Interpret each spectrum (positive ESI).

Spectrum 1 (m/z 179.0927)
83.0602:17 93.0446:17 95.0602:750[C5H7N2+] 96.0441:20 96.0555:47[C4H6N3+] 97.0395:33 97.0759:13 109.0758:19 110.0711:95[C5H8N3+] 111.0915:16 120.0554:129[C6H6N3+] 122.0711:11 124.0867:11 136.0868:18 137.0820:999[C6H9N4+] 138.0662:17 138.1024:17 141.0655:18 161.0820:35 162.1025:16 179.0925:38[C8H11N4O+ precursor]
What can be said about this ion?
The ion is C8H11N4O+. tR 10.4 min.

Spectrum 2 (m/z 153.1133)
80.0494:40[C5H6N+] 82.0650:51[C5H8N+] 83.0603:68[C4H7N2+] 84.0807:126[C5H10N+] 85.0759:54[C4H9N2+] 94.0523:28 94.0650:68[C6H8N+] 95.0602:235[C5H7N2+] 96.0554:33[C4H6N3+] 96.0681:23 97.0634:25 97.0759:51[C5H9N2+] 98.0711:102[C4H8N3+] 99.0664:39 107.0604:40[C6H7N2+] 108.0444:25 109.0759:100[C6H9N2+] 110.0711:411[C5H8N3+] 111.0550:24 111.0789:215 111.0915:184[C6H11N2+] 112.0868:557[C5H10N3+] 125.0707:33 126.0549:23 126.1024:317[C6H12N3+] 135.0916:33 136.0868:160[C7H10N3+] 153.1134:999[C7H13N4+ precursor]
Which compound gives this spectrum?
The ion is C7H13N4+. tR 10.4 min.

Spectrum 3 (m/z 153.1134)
82.0400:26[C3H4N3+] 82.0650:54[C5H8N+] 83.0602:71[C4H7N2+] 84.0556:34[C3H6N3+] 84.0807:124[C5H10N+] 85.0759:66[C4H9N2+] 94.0521:34 94.0650:59[C6H8N+] 95.0603:206[C5H7N2+] 96.0555:40[C4H6N3+] 97.0759:72[C5H9N2+] 98.0711:102[C4H8N3+] 99.0663:42 107.0602:26[C6H7N2+] 108.0443:33 108.0555:30[C5H6N3+] 108.0807:25 109.0759:116[C6H9N2+] 110.0711:458[C5H8N3+] 111.0552:39 111.0789:241 111.0915:169[C6H11N2+] 112.0868:484[C5H10N3+] 125.0707:34 126.0546:28 126.1024:307[C6H12N3+] 136.0869:136[C7H10N3+] 153.1134:999[C7H13N4+ precursor]
Annotation?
The ion is C7H13N4+. tR 10.3 min.

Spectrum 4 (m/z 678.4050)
81.0698:42[C6H9+] 83.0854:85[C6H11+] 86.0962:85[C5H12N+] 98.0962:51[C6H12N+] 100.1119:999[C6H14N+] 138.0164:34 153.1272:400[C10H17O+] 161.0684:46[C7H10N2NaO+] 177.1002:35 205.1310:35 230.1990:44 251.1000:37 252.2321:81[C16H30NO+] 257.1634:41 267.1324:35 279.2067:99 280.2277:41[C17H30NO2+] 301.1894:59 301.2247:63[C17H30N2NaO+] 302.2091:313[C17H29NNaO2+] 387.2986:428 414.3079:49 433.3049:41 458.3367:68 474.3311:102 530.1636:36 534.9796:36 598.4883:39
Best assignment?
C32H57N5NaO9+; most likely C32H57N5O9 as [M+Na]+. No structure assigned. Likely class: Peptidomimetics. tR 10.4 min.
Possible structures for C32H57N5O9 [M+Na]+ (probability): Globomycin, CCCCCCC1OC(=O)CN=C(O)C(C(C)O)N=C(O)C(CO)N=C(O)C(C(C)CC)N=C(O)C(CC(C)C)N(C)C(=O)C1C, p=25%; none of these, p=75%

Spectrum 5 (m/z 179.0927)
83.0602:24 93.0447:16 95.0602:756[C5H7N2+] 96.0443:19 96.0554:55[C4H6N3+] 96.0681:12 96.0806:15 97.0395:48[C4H5N2O+] 97.0757:15 109.0757:20 110.0711:107[C5H8N3+] 111.0915:15 120.0554:126[C6H6N3+] 121.0635:12 136.0869:27 137.0820:999[C6H9N4+] 138.1024:24 151.0863:15 151.1229:12 161.0821:28 162.1022:13 179.0925:24[C8H11N4O+ precursor]
What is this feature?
The ion is C8H11N4O+. tR 10.3 min.

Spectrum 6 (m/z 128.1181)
82.0367:16 82.0650:256[C5H8N+] 83.0602:59[C4H7N2+] 84.0806:161[C5H10N+] 85.0758:89[C4H9N2+] 86.0599:172 86.0962:17 87.0916:10 94.0650:45 96.0680:29 98.0711:17 100.0755:97 100.0867:15 110.0711:22 111.0551:22 111.0915:999[C6H11N2+] 128.1180:60[C6H14N3+ precursor]
Annotation?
C6H14N3+; most likely C6H13N3 as [M+H]+. No structure assigned. tR 10.4 min.

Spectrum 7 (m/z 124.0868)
78.0337:5 80.0493:42[C5H6N+] 81.0446:47[C4H5N2+] 82.0525:7 82.0650:6 83.0602:322[C4H7N2+] 95.0601:15[C5H7N2+] 96.0442:117 96.0680:9 97.0394:7 97.0759:31[C5H9N2+] 107.0602:98[C6H7N2+] 112.0391:95 124.0867:999[C6H10N3+ precursor]
Annotation?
The ion is C6H10N3+. tR 10.4 min.

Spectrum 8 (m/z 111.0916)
75.9452:61 81.0446:182[C4H5N2+] 82.0524:53 83.0602:81[C4H7N2+] 84.0807:47[C5H10N+] 84.9455:48 90.8879:37 90.9475:108 92.9480:130 93.0570:64 94.0650:145[C6H8N+] 95.0602:999[C5H7N2+] 96.0442:65 96.0680:276 98.9612:61 99.9478:73 101.9482:125 102.9561:96 105.0594:37 111.0914:243[C6H11N2+ precursor]
What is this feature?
The ion is C6H11N2+. tR 10.4 min.

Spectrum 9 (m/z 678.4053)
81.0697:64[C6H9+] 83.0854:53[C6H11+] 86.0963:103[C5H12N+] 100.1118:999[C6H14N+] 105.9066:37 114.0839:41 123.1159:44[C9H15+] 133.8773:38 153.1272:354[C10H17O+] 158.1513:38 177.9731:38 183.8512:41 199.0353:37 202.9261:44 252.2326:62[C16H30NO+] 279.2064:117[C16H27N2O2+] 302.2091:323[C17H29NNaO2+] 305.9574:41 387.2983:318 474.3302:73 504.1838:44 508.9490:43 560.9427:45
Identity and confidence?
C32H57N5NaO9+; most likely C32H57N5O9 as [M+Na]+. No structure assigned. Likely class: Peptidomimetics. tR 10.3 min.
Possible structures for C32H57N5O9 [M+Na]+ (probability): Globomycin, CCCCCCC1OC(=O)CN=C(O)C(C(C)O)N=C(O)C(CO)N=C(O)C(C(C)CC)N=C(O)C(CC(C)C)N(C)C(=O)C1C, p=25%; none of these, p=75%

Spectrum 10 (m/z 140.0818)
80.0495:14 81.0446:67[C4H5N2+] 82.0286:21 82.0524:20 82.0649:62[C5H8N+] 83.0601:22 84.0442:15 84.0806:15 85.0758:15 94.0650:29 95.0602:91[C5H7N2+] 96.0444:23 96.0806:27 97.0758:56[C5H9N2+] 98.0711:999[C4H8N3+] 98.0962:56 98.9612:22 99.0551:157[C4H7N2O+] 99.0914:17 103.0541:40 108.0680:39 112.0391:66 116.9717:76 122.0711:408[C6H8N3+] 123.0551:41[C6H7N2O+] 123.0603:30 123.0915:44 140.0817:134[C6H10N3O+ precursor]
Identity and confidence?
C6H10N3O+; most likely C6H9N3O as [M+H]+. No structure assigned. Likely class: Organonitrogen compounds. tR 10.4 min.
Possible structures for C6H9N3O [M+H]+ (probability): N-(2-methylpyrazol-3-yl)acetamide, CC(=O)Nc1ccnn1C, p=21%; 4-Amino-5-hydroxymethyl-2-methylpyrimidine, Cc1ncc(CO)c(=N)[nH]1, p=6%; none of these, p=73%

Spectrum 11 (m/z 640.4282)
86.0963:46[C5H12N+] 100.1119:903[C6H14N+] 101.1153:136 146.1171:70[C7H16NO2+] 151.0498:54[C7H7N2O2+] 153.1272:670[C10H17O+] 154.1305:164 159.0763:44[C6H11N2O3+] 184.1696:127[C11H22NO+] 197.2011:84[C12H25N2+] 225.1964:90[C13H25N2O+] 226.1999:42 252.2322:813[C16H30NO+] 253.2355:314 270.2427:60[C16H32NO2+] 271.2463:48 278.2120:37 280.2273:999[C17H30NO2+] 281.2305:539 298.2378:199[C17H32NO3+] 299.2412:102 349.3215:149[C22H41N2O+] 350.3252:137 377.3167:51[C23H41N2O2+] 378.3200:45[C20H44NO5+] 428.3123:40[C22H42N3O5+] 448.2798:41[C24H38N3O5+] 449.2847:40[C21H41N2O8+]
Which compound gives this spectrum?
C32H58N5O8+; most likely C32H57N5O8 as [M+H]+. No structure assigned. tR 10.4 min.

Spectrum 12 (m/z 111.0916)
78.9231:48 80.0494:52[C5H6N+] 81.0446:176[C4H5N2+] 82.0524:81 83.0603:77[C4H7N2+] 84.0806:50[C5H10N+] 86.9790:39 90.9476:100 92.9481:97 93.0449:48 93.0570:45 94.0650:129[C6H8N+] 95.0602:999[C5H7N2+] 96.0441:45 96.0680:257 101.9482:152 105.0900:42 111.0915:202[C6H11N2+ precursor]
Identity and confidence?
The ion is C6H11N2+. tR 10.3 min.

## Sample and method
Instrument: Orbitrap Fusion
Sample metadata: method: positive mode, Orbitrap Fusion; run type: standard; material: globomycin standard
Data set: Globomycin standard mass spectrums positive and negative mode MS and MS/MS
